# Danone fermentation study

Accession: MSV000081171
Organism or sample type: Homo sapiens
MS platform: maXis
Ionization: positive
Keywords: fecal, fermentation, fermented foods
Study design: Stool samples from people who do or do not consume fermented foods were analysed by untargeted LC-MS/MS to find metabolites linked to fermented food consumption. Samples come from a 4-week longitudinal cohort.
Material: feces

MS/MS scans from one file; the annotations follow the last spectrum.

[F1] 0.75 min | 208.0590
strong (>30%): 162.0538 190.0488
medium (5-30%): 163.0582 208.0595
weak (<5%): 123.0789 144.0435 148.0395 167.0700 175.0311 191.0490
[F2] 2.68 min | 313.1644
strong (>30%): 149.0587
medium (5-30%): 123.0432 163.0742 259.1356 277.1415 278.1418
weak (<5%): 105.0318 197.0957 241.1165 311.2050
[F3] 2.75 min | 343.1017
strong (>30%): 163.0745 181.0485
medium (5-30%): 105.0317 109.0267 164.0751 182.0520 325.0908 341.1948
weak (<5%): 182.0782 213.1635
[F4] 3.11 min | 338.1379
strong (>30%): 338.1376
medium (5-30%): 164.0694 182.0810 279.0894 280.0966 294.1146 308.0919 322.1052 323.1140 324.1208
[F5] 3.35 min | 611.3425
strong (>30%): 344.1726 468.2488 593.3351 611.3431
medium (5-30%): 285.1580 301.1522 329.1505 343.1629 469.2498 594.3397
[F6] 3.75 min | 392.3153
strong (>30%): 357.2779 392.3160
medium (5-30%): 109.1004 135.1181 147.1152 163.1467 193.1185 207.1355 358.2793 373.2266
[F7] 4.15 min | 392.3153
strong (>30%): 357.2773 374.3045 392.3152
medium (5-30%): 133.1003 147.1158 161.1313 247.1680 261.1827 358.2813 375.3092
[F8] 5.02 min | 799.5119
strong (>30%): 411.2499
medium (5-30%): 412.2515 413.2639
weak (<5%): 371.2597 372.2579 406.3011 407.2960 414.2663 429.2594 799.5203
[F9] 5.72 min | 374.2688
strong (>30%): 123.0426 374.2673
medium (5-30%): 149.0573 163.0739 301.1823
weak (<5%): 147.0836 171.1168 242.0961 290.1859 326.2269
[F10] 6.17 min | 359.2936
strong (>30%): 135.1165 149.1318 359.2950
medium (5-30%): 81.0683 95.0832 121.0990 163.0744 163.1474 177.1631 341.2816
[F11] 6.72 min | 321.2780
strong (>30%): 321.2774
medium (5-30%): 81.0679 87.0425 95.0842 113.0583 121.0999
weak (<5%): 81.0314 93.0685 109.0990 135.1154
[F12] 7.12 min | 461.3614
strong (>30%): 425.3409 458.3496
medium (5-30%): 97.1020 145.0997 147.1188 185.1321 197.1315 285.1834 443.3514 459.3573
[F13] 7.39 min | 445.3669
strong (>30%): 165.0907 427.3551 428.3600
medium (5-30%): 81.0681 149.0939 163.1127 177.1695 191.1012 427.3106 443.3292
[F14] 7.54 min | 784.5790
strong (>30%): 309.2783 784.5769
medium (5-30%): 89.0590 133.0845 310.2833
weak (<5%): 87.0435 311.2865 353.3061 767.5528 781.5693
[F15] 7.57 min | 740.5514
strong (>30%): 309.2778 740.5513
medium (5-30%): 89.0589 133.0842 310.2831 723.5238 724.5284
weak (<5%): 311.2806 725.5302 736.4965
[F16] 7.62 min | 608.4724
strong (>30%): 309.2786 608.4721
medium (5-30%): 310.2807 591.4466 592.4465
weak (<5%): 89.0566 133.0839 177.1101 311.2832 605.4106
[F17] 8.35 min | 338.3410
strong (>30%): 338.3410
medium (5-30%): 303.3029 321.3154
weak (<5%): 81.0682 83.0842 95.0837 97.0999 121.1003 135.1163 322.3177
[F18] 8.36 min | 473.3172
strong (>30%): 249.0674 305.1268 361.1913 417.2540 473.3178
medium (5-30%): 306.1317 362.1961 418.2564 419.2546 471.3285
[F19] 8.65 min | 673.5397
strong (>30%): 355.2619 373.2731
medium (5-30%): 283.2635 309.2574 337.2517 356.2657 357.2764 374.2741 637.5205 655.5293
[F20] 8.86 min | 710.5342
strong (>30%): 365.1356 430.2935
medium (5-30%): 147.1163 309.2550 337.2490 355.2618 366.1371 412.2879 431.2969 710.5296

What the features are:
F1 (208.0590): Ion C10H10NO4+, likely [M+H]+ of C10H9NO4; structure open.
Structure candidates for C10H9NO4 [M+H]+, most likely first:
- 2-(6-hydroxy-2-oxo-1,3-dihydroindol-3-yl)acetic acid, O=C(O)CC1C(=O)Nc2cc(O)ccc21 (0.08)
- 2-(7-hydroxy-2-oxo-1,3-dihydroindol-3-yl)acetic acid, O=C(O)CC1C(=O)Nc2c(O)cccc21 (0.07)
- 2-(5-hydroxy-2-oxo-1,3-dihydroindol-3-yl)acetic acid, O=C(O)CC1C(=O)Nc2ccc(O)cc21 (in silico) (0.05)
- other (0.80)
Fragment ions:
- 208.0595: precursor
- 190.0488: C10H8NO3+ (H2O lost)
- 162.0538: C9H8NO2+ (CH2O2 lost)
F2 (313.1644): Ion C16H25O6+, likely [M+H]+ of C16H24O6; structure open. Likely class: Fatty Acyls.
Structure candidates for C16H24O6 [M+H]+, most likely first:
- O=C(O)CCCCC(O)CC(O)CCc1ccc(O)c(O)c1 (in silico) (0.15)
- other (0.85)
Fragment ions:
- 277.1415: C16H21O4+ (2 H2O lost)
- 163.0742: C10H11O2+
- 149.0587: C9H9O2+
- 123.0432: C7H7O2+
- 105.0318: C7H5O+
F3 (343.1017): The ion is C15H19O9+.
Fragment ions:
- 325.0908: C15H17O8+ (H2O lost)
- 181.0485: C9H9O4+
- 163.0745: C10H11O2+
- 109.0267: C6H5O2+
- 105.0317: C7H5O+
F4 (338.1379): The ion is C20H20NO4+.
Fragment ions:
- 338.1376: precursor
- 324.1208: C19H18NO4+ (CH2 lost)
- 323.1140: C19H17NO4+•
- 322.1052: C19H16NO4+ (CH4 lost)
- 308.0919: C18H14NO4+ (C2H6 lost)
- 280.0966: C17H14NO3+ (C3H6O lost)
- 182.0810: C9H12NO3+
- 164.0694: C9H10NO2+
F5 (611.3425): Ion C33H47N4O7+, likely [M+H]+ of C33H46N4O7; structure open. Likely class: Tetrapyrroles and derivatives.
Structure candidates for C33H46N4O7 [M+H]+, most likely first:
- CCC1C(C=C2NC(Cc3[nH]c(CC4NC(=O)C(C(C)O)=C4C)c(C)c3CCC(=O)O)=C(CCC(=O)O)C2C)NC(=O)C1C (0.06)
- CC=C1C(O)NC(Cc2[nH]c(C=c3[nH]c(=C(O)C4NC(=O)C(C)C4CC)c(C)c3CCC(=O)O)c(CCC(=O)O)c2C)C1C (0.06)
- other (0.88)
Fragment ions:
- 611.3431: precursor
- 344.1726: C22H22N3O+
- 343.1629: C19H23N2O4+
- 329.1505: C23H21O2+
- 301.1522: C17H21N2O3+
- 285.1580: C17H21N2O2+
F6 (392.3153): The ion is C24H42NO3+. Likely class: Steroids and steroid derivatives.
Structure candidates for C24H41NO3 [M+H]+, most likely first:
- CC(CCC(=O)O)C1CCC2C3C(O)CC4CC(N)CCC4(C)C3CCC12C (0.13)
- CC(CCC(=O)O)C1CCC2C3CCC4CC(N)(O)CCC4(C)C3CCC12C (0.07)
- other (0.80)
Fragment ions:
- 392.3160: precursor
- 357.2779: C24H37O2+ (H2O + NH3 lost)
- 207.1355: C13H19O2+
- 163.1467: C12H19+
- 147.1152: C11H15+
- 109.1004: C8H13+
F7 (392.3153): The ion is C24H42NO3+. Likely class: Steroids and steroid derivatives.
Fragment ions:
- 392.3152: precursor
- 374.3045: C24H40NO2+ (H2O lost)
- 357.2773: C24H37O2+ (H2O + NH3 lost)
- 261.1827: C17H25O2+
- 247.1680: C16H23O2+
- 161.1313: C12H17+
- 147.1158: C11H15+
- 133.1003: C10H13+
F8 (799.5119): The ion is C48H72NaO8+. Likely class: Steroids and steroid derivatives. (p = 1.00)
F9 (374.2688): The ion is C23H36NO3+.
Fragment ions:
- 374.2673: precursor
- 290.1859: C18H26O3+•
- 171.1168: C13H15+
- 163.0739: C10H11O2+
- 123.0426: C7H7O2+
F10 (359.2936): The ion is C24H39O2+. Likely class: Steroids and steroid derivatives.
Fragment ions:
- 359.2950: precursor
- 341.2816: C24H37O+ (H2O lost)
- 177.1631: C13H21+
- 163.1474: C12H19+
- 163.0744: C10H11O2+
- 149.1318: C11H17+
- 135.1165: C10H15+
- 81.0683: C6H9+
F11 (321.2780): The ion is C21H37O2+.
Fragment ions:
- 321.2774: precursor
- 135.1154: C10H15+
- 121.0999: C9H13+
- 113.0583: C6H9O2+
- 95.0842: C7H11+
- 93.0685: C7H9+
- 87.0425: C4H7O2+
F12 (461.3614): The ion is C29H49O4+. Likely class: Steroids and steroid derivatives. (p = 0.96).
Fragment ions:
- 443.3514: C29H47O3+ (H2O lost)
- 425.3409: C29H45O2+ (2 H2O lost)
- 197.1315: C15H17+
- 185.1321: C14H17+
- 145.0997: C11H13+
F13 (445.3669): The ion is C29H49O3+. (p = 0.98).
Fragment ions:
- 427.3551: C29H47O2+ (H2O lost)
- 165.0907: C10H13O2+
- 149.0939: C10H13O+
- 81.0681: C6H9+
F14 (784.5790): Ion C40H82NO13+, likely [M+NH4]+ of C40H78O13; structure open.
Structure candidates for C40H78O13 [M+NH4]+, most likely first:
- CCCCCCCCC=CCCCCCCCC(=O)OCCOCCOCCOCCOCCOCCOCCOCCOCCOCCOCCO (in silico) (0.20)
- other (0.80)
Fragment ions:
- 784.5769: precursor
- 309.2783: C20H37O2+
- 133.0845: C6H13O3+
- 89.0590: C4H9O2+
F15 (740.5514): Ion C38H78NO12+, likely [M+NH4]+ of C38H74O12; structure open. Likely class: Fatty Acyls.
Structure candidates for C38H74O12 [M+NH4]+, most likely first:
- CCCCCCCCC=CCCCCCCCC(=O)OCCOCCOCCOCCOCCOCCOCCOCCOCCOCCO (in silico) (0.22)
- other (0.78)
Fragment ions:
- 740.5513: precursor
- 723.5238: C38H75O12+ (NH3 lost)
- 309.2778: C20H37O2+
- 133.0842: C6H13O3+
- 89.0589: C4H9O2+
F16 (608.4724): Ion C32H66NO9+, likely [M+NH4]+ of C32H62O9; structure open. Likely class: Fatty Acyls. (p = 0.97).
Structure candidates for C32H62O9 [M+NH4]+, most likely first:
- CCCCCCCCC=CCCCCCCCC(=O)OCCOCCOCCOCCOCCOCCOCCO (in silico) (0.17)
- other (0.83)
Fragment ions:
- 608.4721: precursor
- 591.4466: C32H63O9+ (NH3 lost)
- 309.2786: C20H37O2+
F17 (338.3410): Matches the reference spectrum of FA 22:1 amide: C22H43NO, ion [M+H]+. (fatty acid amide).
Fragment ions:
- 338.3410: precursor
- 321.3154: C22H41O+ (NH3 lost)
- 303.3029: C22H39+ (H2O + NH3 lost)
- 135.1163: C10H15+
- 121.1003: C9H13+
- 97.0999: C7H13+
- 95.0837: C7H11+
- 83.0842: C6H11+
- 81.0682: C6H9+
F18 (473.3172): Ion C29H46O3P+, likely [M+H]+ of C29H45O3P; structure open.
Structure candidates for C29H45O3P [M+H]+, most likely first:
- CC(C)(C)c1ccc(OP(C)(=O)Oc2ccc(C(C)(C)C)cc2C(C)(C)C)c(C(C)(C)C)c1 (0.25)
- bis(2,4-ditert-butylphenyl) methyl phosphite, COP(Oc1ccc(C(C)(C)C)cc1C(C)(C)C)Oc1ccc(C(C)(C)C)cc1C(C)(C)C (0.14)
- Cc1cc(C(C)(C)C)c(OP(O)Oc2ccc(C(C)(C)C)cc2C(C)(C)C)c(C(C)(C)C)c1 (0.11)
- other (0.50)
Fragment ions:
- 473.3178: precursor
- 417.2540: C25H38O3P+ (C4H8 lost)
- 361.1913: C21H30O3P+
- 305.1268: C17H22O3P+
F19 (673.5397): Ion C42H73O6+, likely [M+H]+ of C42H72O6; structure open. Likely class: Steroids and steroid derivatives.
Fragment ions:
- 655.5293: C42H71O5+ (H2O lost)
- 373.2731: C24H37O3+
- 357.2764: C24H37O2+
- 355.2619: C24H35O2+
- 337.2517: C24H33O+
- 309.2574: C23H33+
F20 (710.5342): Ion C44H72NO6+, likely [M+H]+ of C44H71NO6; structure open. (p = 0.93).
Structure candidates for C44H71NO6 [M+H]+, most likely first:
- CCCCCC=CCC=CCCCCCCCC(=O)OC1CCC2(C)C(CCC3C2CC(=O)C2(C)C(C(C)CCC(=O)NCC(=O)O)CCC32)C1 (in silico) (0.17)
- other (0.83)
Fragment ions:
- 710.5296: precursor
- 430.2935: C26H40NO4+
- 365.1356: C22H21O5+
- 355.2618: C24H35O2+
- 337.2490: C24H33O+
- 309.2550: C23H33+
- 147.1163: C11H15+
